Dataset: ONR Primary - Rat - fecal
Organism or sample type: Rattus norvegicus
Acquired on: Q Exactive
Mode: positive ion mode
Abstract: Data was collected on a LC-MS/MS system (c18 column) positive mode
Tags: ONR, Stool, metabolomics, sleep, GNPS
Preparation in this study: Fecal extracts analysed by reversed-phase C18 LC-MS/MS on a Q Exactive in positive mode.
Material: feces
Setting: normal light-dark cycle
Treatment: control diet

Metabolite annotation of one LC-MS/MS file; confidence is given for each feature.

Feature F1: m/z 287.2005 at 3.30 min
81.0702 | 125 "C6H9+"
91.0545 | 38
95.0857 | 126 "C7H11+ loss of C12H16O2"
105.0703 | 48 "C8H9+ loss of C11H18O2"
107.0851 | 41 "C8H11+ loss of C11H16O2"
109.1014 | 112 "C8H13+ loss of C11H14O2"
119.0860 | 169 "C9H11+ loss of C10H16O2"
121.0648 | 207 "C8H9O+ loss of C11H18O"
121.1012 | 46 "C9H13+ loss of C10H14O2"
131.0856 | 62 "C10H11+ loss of C9H16O2"
133.1015 | 57 "C10H13+ loss of C9H14O2"
143.0851 | 53 "C11H11+ loss of C8H16O2"
145.1016 | 137 "C11H13+ loss of C8H14O2"
147.1169 | 187 "C11H15+ loss of C8H12O2"
149.0964 | 34
159.0809 | 67 "C11H11O+ loss of C8H16O"
159.1171 | 195 "C12H15+ loss of C7H12O2"
163.0756 | 37
171.1165 | 70 "C13H15+ loss of C6H12O2"
183.1175 | 44 "C14H15+ loss of C5H12O2"
185.1327 | 186 "C14H17+ loss of C5H10O2"
199.1475 | 65 "C15H19+ loss of C4H8O2"
213.1636 | 115 "C16H21+ loss of C3H6O2"
241.1584 | 59 "C17H21O+ loss of C2H6O"
241.1956 | 1000 "C18H25+ loss of CH2O2"
242.1991 | 71
269.1897 | 147 "C19H25O+ loss of H2O"
287.2004 | 659 "precursor"
The ion is C19H27O2+. Estimated probability 1.00.

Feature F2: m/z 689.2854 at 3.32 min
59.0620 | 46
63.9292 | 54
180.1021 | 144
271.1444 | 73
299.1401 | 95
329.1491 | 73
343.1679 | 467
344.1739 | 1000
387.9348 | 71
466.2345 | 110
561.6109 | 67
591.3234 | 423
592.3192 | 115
No confident match or formula.

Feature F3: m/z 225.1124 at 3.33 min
81.0338 | 66 "C5H5O+ loss of C7H12O3"
91.0546 | 131 "C7H7+ loss of C5H10O4"
93.0701 | 157 "C7H9+ loss of C5H8O4"
105.0705 | 76 "C8H9+ loss of C4H8O4"
119.0853 | 88 "C9H11+ loss of C3H6O4"
133.1018 | 135 "C10H13+ loss of C2H4O4"
137.0602 | 482 "C8H9O2+ loss of C4H8O2"
147.0806 | 89 "C10H11O+ loss of C2H6O3"
161.0963 | 604 "C11H13O+ loss of CH2O2 + H2O"
162.0083 | 90
169.1020 | 285
179.1071 | 1000 "C11H15O2+ loss of CH2O2"
189.0910 | 165 "C12H13O2+ loss of 2 H2O"
194.1185 | 338
197.1335 | 88
207.1030 | 325 "C12H15O3+ loss of H2O"
C12H17O4+; most likely C12H16O4 as [M+H]+. No structure assigned. Estimated probability 0.95.
Structure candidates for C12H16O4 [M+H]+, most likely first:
  Senkyunolide-H, CCCC=C1OC(=O)C2=C1CCC(O)C2O (29%)
  Vibralactone J, CC(C)=CCC(CC1=CC(=O)OC1)C(=O)O (4%)
  other (67%)
